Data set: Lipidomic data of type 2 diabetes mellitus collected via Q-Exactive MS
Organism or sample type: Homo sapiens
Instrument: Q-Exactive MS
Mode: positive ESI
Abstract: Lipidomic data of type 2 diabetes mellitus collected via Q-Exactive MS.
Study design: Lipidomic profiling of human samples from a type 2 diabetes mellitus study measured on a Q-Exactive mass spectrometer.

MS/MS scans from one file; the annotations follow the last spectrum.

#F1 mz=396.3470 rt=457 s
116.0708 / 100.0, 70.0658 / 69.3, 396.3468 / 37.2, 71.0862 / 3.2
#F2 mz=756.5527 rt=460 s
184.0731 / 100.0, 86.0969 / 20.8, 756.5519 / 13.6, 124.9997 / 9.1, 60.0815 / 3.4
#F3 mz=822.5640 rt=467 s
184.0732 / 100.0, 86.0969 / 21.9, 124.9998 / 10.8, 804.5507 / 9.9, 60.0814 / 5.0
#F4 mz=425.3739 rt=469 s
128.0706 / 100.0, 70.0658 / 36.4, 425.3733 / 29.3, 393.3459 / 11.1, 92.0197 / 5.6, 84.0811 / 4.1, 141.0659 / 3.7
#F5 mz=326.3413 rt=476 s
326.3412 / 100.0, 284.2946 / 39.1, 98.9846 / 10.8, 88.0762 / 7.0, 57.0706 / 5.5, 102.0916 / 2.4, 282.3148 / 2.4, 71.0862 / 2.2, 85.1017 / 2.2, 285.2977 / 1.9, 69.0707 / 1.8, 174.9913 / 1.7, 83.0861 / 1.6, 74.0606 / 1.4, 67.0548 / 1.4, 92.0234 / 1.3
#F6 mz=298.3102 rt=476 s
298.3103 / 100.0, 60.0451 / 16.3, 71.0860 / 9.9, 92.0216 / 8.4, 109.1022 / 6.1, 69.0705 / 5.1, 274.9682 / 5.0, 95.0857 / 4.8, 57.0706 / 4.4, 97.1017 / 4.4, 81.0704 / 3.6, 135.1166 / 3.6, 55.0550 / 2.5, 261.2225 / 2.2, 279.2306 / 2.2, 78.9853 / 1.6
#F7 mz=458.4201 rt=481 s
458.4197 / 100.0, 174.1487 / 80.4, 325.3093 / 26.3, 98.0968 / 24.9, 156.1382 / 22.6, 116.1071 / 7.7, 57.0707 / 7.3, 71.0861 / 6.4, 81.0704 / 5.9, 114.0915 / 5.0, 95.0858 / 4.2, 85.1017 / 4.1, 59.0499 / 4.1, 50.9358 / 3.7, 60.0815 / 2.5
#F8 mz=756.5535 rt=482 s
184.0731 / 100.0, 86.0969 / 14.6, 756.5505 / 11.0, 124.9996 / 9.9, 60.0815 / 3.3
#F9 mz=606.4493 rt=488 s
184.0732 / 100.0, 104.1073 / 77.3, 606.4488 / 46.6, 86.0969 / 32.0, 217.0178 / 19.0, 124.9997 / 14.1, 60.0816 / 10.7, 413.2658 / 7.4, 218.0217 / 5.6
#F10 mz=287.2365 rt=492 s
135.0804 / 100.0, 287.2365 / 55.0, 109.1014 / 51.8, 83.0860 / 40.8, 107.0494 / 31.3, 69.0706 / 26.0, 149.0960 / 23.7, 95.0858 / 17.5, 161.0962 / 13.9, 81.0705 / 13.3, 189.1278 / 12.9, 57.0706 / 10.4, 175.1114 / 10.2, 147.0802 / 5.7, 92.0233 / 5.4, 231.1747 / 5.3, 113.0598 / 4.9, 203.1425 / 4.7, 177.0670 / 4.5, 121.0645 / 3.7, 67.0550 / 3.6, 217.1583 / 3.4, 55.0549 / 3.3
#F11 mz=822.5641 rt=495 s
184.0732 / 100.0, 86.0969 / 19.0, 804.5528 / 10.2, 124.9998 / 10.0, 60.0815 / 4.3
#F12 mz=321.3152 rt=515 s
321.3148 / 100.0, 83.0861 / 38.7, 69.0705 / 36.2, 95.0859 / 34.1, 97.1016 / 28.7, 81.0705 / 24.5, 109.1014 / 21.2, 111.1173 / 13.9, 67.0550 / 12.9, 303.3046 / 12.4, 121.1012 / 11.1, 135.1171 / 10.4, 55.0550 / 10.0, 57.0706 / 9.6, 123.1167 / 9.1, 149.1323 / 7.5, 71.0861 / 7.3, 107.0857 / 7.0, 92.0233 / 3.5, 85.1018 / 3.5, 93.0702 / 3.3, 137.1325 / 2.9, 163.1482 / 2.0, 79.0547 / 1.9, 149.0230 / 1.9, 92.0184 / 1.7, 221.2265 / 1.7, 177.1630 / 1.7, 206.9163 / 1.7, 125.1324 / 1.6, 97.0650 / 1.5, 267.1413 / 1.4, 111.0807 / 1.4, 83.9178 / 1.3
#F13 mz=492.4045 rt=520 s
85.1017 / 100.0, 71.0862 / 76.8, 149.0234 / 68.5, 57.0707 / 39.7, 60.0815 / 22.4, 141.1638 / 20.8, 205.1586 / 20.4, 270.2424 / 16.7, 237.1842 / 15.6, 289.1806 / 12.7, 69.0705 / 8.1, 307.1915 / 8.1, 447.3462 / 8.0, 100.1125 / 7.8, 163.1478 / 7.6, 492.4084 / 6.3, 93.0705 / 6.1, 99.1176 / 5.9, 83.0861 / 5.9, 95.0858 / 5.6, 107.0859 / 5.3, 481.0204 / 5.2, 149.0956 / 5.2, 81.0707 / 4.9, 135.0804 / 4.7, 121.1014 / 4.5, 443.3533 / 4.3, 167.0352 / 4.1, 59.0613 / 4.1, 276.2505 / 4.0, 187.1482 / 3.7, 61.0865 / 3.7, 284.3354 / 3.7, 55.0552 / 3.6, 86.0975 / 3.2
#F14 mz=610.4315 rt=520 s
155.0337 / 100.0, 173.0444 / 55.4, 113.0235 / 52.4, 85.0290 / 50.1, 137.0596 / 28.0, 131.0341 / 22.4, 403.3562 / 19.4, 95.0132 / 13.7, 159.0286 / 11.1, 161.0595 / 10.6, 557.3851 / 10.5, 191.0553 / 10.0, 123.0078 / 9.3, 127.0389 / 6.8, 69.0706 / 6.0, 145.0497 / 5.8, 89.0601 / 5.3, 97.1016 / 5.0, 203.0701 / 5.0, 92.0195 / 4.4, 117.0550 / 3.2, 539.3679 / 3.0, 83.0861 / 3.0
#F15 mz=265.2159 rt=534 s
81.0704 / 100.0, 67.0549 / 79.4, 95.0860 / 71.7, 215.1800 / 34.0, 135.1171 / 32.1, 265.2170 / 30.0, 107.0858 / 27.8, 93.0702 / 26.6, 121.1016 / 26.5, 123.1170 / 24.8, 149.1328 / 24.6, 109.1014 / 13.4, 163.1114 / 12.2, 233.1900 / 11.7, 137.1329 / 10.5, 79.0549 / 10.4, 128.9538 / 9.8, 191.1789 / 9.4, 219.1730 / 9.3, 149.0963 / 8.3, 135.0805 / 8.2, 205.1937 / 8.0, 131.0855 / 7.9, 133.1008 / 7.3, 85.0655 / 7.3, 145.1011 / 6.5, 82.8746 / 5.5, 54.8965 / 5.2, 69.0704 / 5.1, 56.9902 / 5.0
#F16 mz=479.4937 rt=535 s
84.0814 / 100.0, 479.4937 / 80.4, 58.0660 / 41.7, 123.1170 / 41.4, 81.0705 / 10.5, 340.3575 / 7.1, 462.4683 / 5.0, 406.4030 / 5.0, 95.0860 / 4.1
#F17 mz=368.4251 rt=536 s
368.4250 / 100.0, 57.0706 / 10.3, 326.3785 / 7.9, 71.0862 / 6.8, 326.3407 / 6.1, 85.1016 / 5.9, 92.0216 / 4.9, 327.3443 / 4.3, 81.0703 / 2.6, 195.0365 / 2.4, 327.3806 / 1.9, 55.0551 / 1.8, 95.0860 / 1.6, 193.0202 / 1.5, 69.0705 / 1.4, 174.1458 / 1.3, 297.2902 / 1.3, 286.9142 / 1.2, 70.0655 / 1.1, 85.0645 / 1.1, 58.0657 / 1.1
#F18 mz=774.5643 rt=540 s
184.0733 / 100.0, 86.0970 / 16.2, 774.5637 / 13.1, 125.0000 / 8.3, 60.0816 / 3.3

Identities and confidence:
F1 (396.3470): Ion C24H46NO3+, likely [M+H]+ of C24H45NO3; structure open.
Annotated peaks: 70.0658 = C4H8N+ | 116.0708 = C5H10NO2+ | 396.3468 = C24H46NO3+ precursor
Possible structures for C24H45NO3 [M+H]+ (probability): 1-nonadecanoylpyrrolidine-2-carboxylic acid, CCCCCCCCCCCCCCCCCCC(=O)N1CCCC1C(=O)O (in silico): 0.21 | other: 0.79
F2 (756.5527): PC 34:3, C42H78NO8P, [M+H]+; phosphatidylcholine by its class-specific fragments. Only the total of carbons and double bonds is known.
Annotated peaks: 86.0969 = C5H12N+ | 124.9997 = C2H6O4P+ | 184.0731 = C5H15NO4P+ | 756.5519 = C42H79NO8P+ precursor
F3 (822.5640): Ion C46H81NO9P+, likely [M+H]+ of C46H80NO9P; structure open.
Annotated peaks: 60.0814 = C3H10N+ | 86.0969 = C5H12N+ | 124.9998 = C2H6O4P+ | 184.0732 = C5H15NO4P+
F4 (425.3739): Ion C25H49N2O3+, likely [M+H]+ of C25H48N2O3; structure open. Class: Carboxylic acids and derivatives.
Annotated peaks: 70.0658 = C4H8N+ | 84.0811 = C5H10N+ | 128.0706 = C6H10NO2+ | 425.3733 = C25H49N2O3+ precursor
Possible structures for C25H48N2O3 [M+H]+ (probability): CCCCCCCCCCCCCCCCCCNC(=O)C1CCCN1C(=O)OC (in silico): 0.16 | other: 0.84
F5 (326.3413): Ion C21H44NO+, likely [M+H]+ of C21H43NO; structure open. Class: Fatty Acyls.
Annotated peaks: 57.0706 = C4H9+ | 69.0707 = C5H9+ | 71.0862 = C5H11+ | 83.0861 = C6H11+ | 85.1017 = C6H13+ | 88.0762 = C4H10NO+ | 102.0916 = C5H12NO+ | 284.2946 = C18H38NO+ (loss of C3H6) | 326.3412 = C21H44NO+ precursor
Possible structures for C21H43NO [M+H]+ (probability): N-propan-2-yloctadecanamide, CCCCCCCCCCCCCCCCCC(=O)NC(C)C: 0.44 | 16-methyl-N-propan-2-ylheptadecanamide, CC(C)CCCCCCCCCCCCCCC(=O)NC(C)C: 0.03 | other: 0.53
F6 (298.3102): The ion is C19H40NO+.
Annotated peaks: 55.0550 = C4H7+ | 57.0706 = C4H9+ | 60.0451 = C2H6NO+ | 69.0705 = C5H9+ | 71.0860 = C5H11+ | 81.0704 = C6H9+ | 95.0857 = C7H11+ | 97.1017 = C7H13+ | 109.1022 = C8H13+ | 135.1166 = C10H15+ | 298.3103 = C19H40NO+ precursor
F7 (458.4201): The ion is C27H56NO4+.
Annotated peaks: 57.0707 = C4H9+ | 59.0499 = C3H7O+ | 71.0861 = C5H11+ | 81.0704 = C6H9+ | 85.1017 = C6H13+ | 95.0858 = C7H11+ | 98.0968 = C6H12N+ | 114.0915 = C6H12NO+ | 116.1071 = C6H14NO+ | 156.1382 = C9H18NO+ | 174.1487 = C9H20NO2+ | 458.4197 = C27H56NO4+ precursor
F8 (756.5535): Fragments are those of a phosphatidylcholine. Mass fits PC 34:3, C42H78NO8P, as [M+H]+.
Annotated peaks: 86.0969 = C5H12N+ | 124.9996 = C2H6O4P+ | 184.0731 = C5H15NO4P+ | 756.5505 = C42H79NO8P+ precursor
F9 (606.4493): Level 3: LPC 24:1 | C32H64NO7P | [M+H]+.
Annotated peaks: 60.0816 = C3H10N+ | 86.0969 = C5H12N+ | 104.1073 = C5H14NO+ | 124.9997 = C2H6O4P+ | 184.0732 = C5H15NO4P+ | 606.4488 = C32H65NO7P+ precursor
F10 (287.2365): The ion is C20H31O+.
Annotated peaks: 57.0706 = C4H9+ | 69.0706 = C5H9+ | 81.0705 = C6H9+ | 83.0860 = C6H11+ | 95.0858 = C7H11+ | 107.0494 = C7H7O+ | 109.1014 = C8H13+ | 135.0804 = C9H11O+ | 147.0802 = C10H11O+ | 149.0960 = C10H13O+ | 161.0962 = C11H13O+ | 175.1114 = C12H15O+ | 189.1278 = C13H17O+ (loss of C7H14) | 231.1747 = C16H23O+ (loss of C4H8) | 287.2365 = C20H31O+ precursor
F11 (822.5641): Ion C46H81NO9P+, likely [M+H]+ of C46H80NO9P; structure open. Class: Glycerophospholipids.
Annotated peaks: 60.0815 = C3H10N+ | 86.0969 = C5H12N+ | 124.9998 = C2H6O4P+ | 184.0732 = C5H15NO4P+
F12 (321.3152): The ion is C22H41O+. May be an in-source fragment.
Annotated peaks: 55.0550 = C4H7+ | 57.0706 = C4H9+ | 67.0550 = C5H7+ | 69.0705 = C5H9+ | 71.0861 = C5H11+ | 79.0547 = C6H7+ | 81.0705 = C6H9+ | 83.0861 = C6H11+ | 85.1018 = C6H13+ | 93.0702 = C7H9+ | 95.0859 = C7H11+ | 97.1016 = C7H13+ | 107.0857 = C8H11+ | 109.1014 = C8H13+ | 111.1173 = C8H15+ | 121.1012 = C9H13+ | 123.1167 = C9H15+ | 125.1324 = C9H17+ | 135.1171 = C10H15+ | 137.1325 = C10H17+ | 149.1323 = C11H17+ | 163.1482 = C12H19+ | 221.2265 = C16H29+ | 303.3046 = C22H39+ (loss of H2O) | 321.3148 = C22H41O+ precursor
F13 (492.4045): The ion is C30H54NO4+.
Annotated peaks: 57.0707 = C4H9+ | 69.0705 = C5H9+ | 71.0862 = C5H11+ | 81.0707 = C6H9+ | 83.0861 = C6H11+ | 85.1017 = C6H13+ | 93.0705 = C7H9+ | 95.0858 = C7H11+ | 99.1176 = C7H15+ | 107.0859 = C8H11+ | 121.1014 = C9H13+ | 135.0804 = C9H11O+ | 141.1638 = C10H21+ | 149.0234 = C8H5O3+ | 149.0956 = C10H13O+ | 163.1478 = C12H19+ | 167.0352 = C8H7O4+ | 205.1586 = C14H21O+ | 307.1915 = C18H27O4+ | 443.3533 = C29H47O3+ (loss of CH7NO) | 492.4084 = C30H54NO4+ precursor
F14 (610.4315): Ion C34H60NO8+, likely [M+NH4]+ of C34H56O8; structure open.
Annotated peaks: 69.0706 = C5H9+ | 85.0290 = C4H5O2+ | 95.0132 = C5H3O2+ | 97.1016 = C7H13+ | 113.0235 = C5H5O3+ | 127.0389 = C6H7O3+ | 131.0341 = C5H7O4+ | 137.0596 = C8H9O2+ | 145.0497 = C6H9O4+ | 155.0337 = C7H7O4+ | 159.0286 = C6H7O5+ | 161.0595 = C10H9O2+ | 173.0444 = C7H9O5+ | 191.0553 = C7H11O6+ | 203.0701 = C12H11O3+ | 557.3851 = C34H53O6+ (loss of 2 H2O + NH3)
F15 (265.2159): The ion is C17H29O2+. Class: Fatty Acyls.
Annotated peaks: 67.0549 = C5H7+ | 69.0704 = C5H9+ | 79.0549 = C6H7+ | 81.0704 = C6H9+ | 85.0655 = C5H9O+ | 93.0702 = C7H9+ | 95.0860 = C7H11+ | 107.0858 = C8H11+ | 109.1014 = C8H13+ | 121.1016 = C9H13+ | 123.1170 = C9H15+ | 131.0855 = C10H11+ | 133.1008 = C10H13+ | 135.0805 = C9H11O+ | 135.1171 = C10H15+ | 137.1329 = C10H17+ | 145.1011 = C11H13+ | 149.0963 = C10H13O+ | 149.1328 = C11H17+ | 163.1114 = C11H15O+ | 215.1800 = C16H23+ (loss of CH6O2) | 233.1900 = C16H25O+ (loss of CH4O) | 265.2170 = C17H29O2+ precursor
F16 (479.4937): Ion C31H63N2O+, likely [M+H]+ of C31H62N2O; structure open.
Annotated peaks: 58.0660 = C3H8N+ | 81.0705 = C6H9+ | 84.0814 = C5H10N+ | 95.0860 = C7H11+ | 123.1170 = C9H15+ | 340.3575 = C22H46NO+ | 462.4683 = C31H60NO+ (loss of NH3) | 479.4937 = C31H63N2O+ precursor
Possible structures for C31H62N2O [M+H]+ (probability): CCCCCCCCCCCCCCCCCCCCCC(=O)NC1CC(C)(C)NC(C)(C)C1 (in silico): 0.19 | other: 0.81
F17 (368.4251): The ion is C25H54N+.
Annotated peaks: 55.0551 = C4H7+ | 57.0706 = C4H9+ | 58.0657 = C3H8N+ | 69.0705 = C5H9+ | 71.0862 = C5H11+ | 85.1016 = C6H13+ | 326.3785 = C22H48N+ (loss of C3H6) | 368.4250 = C25H54N+ precursor
F18 (774.5643): The ion is C42H81NO9P+.
Annotated peaks: 86.0970 = C5H12N+ | 125.0000 = C2H6O4P+ | 184.0733 = C5H15NO4P+ | 774.5637 = C42H81NO9P+ precursor
